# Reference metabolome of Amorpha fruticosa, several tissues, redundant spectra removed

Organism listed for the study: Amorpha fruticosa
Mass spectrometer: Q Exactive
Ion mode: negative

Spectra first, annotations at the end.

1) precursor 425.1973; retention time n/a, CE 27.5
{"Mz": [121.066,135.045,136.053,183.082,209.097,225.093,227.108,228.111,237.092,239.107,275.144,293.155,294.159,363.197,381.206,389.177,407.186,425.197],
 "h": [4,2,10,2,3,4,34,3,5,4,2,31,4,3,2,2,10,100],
 "ion": ["C8H9O-","C8H7O2-","C8H8O2-•","C13H11O-","C15H13O-","C15H13O2-","C15H15O2-","","C16H13O2-","C16H15O2-","C20H19O-","C20H21O2-","","C24H27O3- loss of CH2O3","","C25H25O4- loss of 2 H2O","C25H27O5- loss of H2O","C25H29O6- (precursor)"]}
2) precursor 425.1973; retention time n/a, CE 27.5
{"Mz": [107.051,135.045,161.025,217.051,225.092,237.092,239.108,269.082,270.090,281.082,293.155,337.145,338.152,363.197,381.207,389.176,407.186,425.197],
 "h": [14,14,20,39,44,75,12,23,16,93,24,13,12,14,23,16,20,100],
 "ion": ["C7H7O-","C8H7O2-","C9H5O3-","C12H9O4-","C15H13O2-","C16H13O2-","C16H15O2-","C16H13O4-","C16H14O4-•","C17H13O4-","C20H21O2-","C21H21O4- loss of C4H8O2","","C24H27O3- loss of CH2O3","C24H29O4- loss of CO2","C25H25O4- loss of 2 H2O","C25H27O5- loss of H2O","C25H29O6- (precursor)"]}
3) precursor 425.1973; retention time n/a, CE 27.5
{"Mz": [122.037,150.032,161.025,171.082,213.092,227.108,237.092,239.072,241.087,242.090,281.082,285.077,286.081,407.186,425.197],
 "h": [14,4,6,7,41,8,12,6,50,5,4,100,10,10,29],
 "ion": ["C7H6O2-•","","C9H5O3-","C12H11O-","C14H13O2-","C15H15O2-","C16H13O2-","C15H11O3-","C15H13O3-","","","C16H13O5-","","C25H27O5- loss of H2O","C25H29O6- (precursor)"]}
4) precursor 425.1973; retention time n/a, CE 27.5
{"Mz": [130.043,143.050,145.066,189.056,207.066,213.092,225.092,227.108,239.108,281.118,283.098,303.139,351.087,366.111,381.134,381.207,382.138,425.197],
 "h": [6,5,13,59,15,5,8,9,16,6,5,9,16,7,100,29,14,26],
 "ion": ["","C10H7O-","C10H9O-","C11H9O3-","C11H11O4-","C14H13O2-","C15H13O2-","C15H15O2-","C16H15O2-","C18H17O3-","C17H15O4-","C21H19O2-","","","C22H21O6- loss of C3H8","C24H29O4- loss of CO2","","C25H29O6- (precursor)"]}
5) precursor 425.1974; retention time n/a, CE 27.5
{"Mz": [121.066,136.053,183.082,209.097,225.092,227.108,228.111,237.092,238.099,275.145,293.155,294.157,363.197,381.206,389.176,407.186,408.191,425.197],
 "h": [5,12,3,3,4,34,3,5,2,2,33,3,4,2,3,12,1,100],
 "ion": ["C8H9O-","C8H8O2-•","C13H11O-","C15H13O-","C15H13O2-","C15H15O2-","","C16H13O2-","","C20H19O-","C20H21O2-","","C24H27O3- loss of CH2O3","","C25H25O4- loss of 2 H2O","C25H27O5- loss of H2O","","C25H29O6- (precursor)"]}
6) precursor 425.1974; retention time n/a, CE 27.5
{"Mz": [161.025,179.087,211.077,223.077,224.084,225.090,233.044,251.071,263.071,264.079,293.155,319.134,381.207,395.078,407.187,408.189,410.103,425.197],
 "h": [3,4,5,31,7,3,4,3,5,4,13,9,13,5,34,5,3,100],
 "ion": ["C9H5O3-","C14H11-","C14H11O2-","C15H11O2-","C15H12O2-•","","","C16H11O3-","C17H11O3-","C17H12O3-•","C20H21O2-","C21H19O3-","C24H29O4- loss of CO2","","C25H27O5- loss of H2O","","","C25H29O6- (precursor)"]}
7) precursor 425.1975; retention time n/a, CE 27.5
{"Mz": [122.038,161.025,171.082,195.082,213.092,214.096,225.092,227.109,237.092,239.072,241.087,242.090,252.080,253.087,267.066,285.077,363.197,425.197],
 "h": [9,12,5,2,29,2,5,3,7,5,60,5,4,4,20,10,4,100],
 "ion": ["C7H6O2-•","C9H5O3-","C12H11O-","","C14H13O2-","","C15H13O2-","C15H15O2-","C16H13O2-","C15H11O3-","C15H13O3-","","","C16H13O3-","C16H11O4-","C16H13O5-","C24H27O3- loss of CH2O3","C25H29O6- (precursor)"]}
8) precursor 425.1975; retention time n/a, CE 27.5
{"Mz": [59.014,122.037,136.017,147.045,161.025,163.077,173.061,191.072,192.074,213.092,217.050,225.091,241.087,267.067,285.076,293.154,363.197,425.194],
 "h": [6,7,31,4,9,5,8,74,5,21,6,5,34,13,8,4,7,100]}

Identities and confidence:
1 (425.1973): Ion C25H29O6-, likely [M-H]- of C25H30O6; structure open.
2 (425.1973): Ion C25H29O6-, likely [M-H]- of C25H30O6; structure open.
3 (425.1973): Ion C25H29O6-, likely [M-H]- of C25H30O6; structure open.
4 (425.1973): Ion C25H29O6-, likely [M-H]- of C25H30O6; structure open.
5 (425.1974): Ion C25H29O6-, likely [M-H]- of C25H30O6; structure open.
6 (425.1974): Ion C25H29O6-, likely [M-H]- of C25H30O6; structure open. Likely class: Stilbenes.
Possible structures for C25H30O6 [M-H]- (probability): 0.18 CC(=CCc1c(O)cc(C=Cc2ccccc2)c(C(=O)O)c1O)CCC(O)C(C)(C)O (in silico); 0.82 none of these
7 (425.1975): Ion C25H29O6-, likely [M-H]- of C25H30O6; structure open.
8 (425.1975): No confident match or formula.
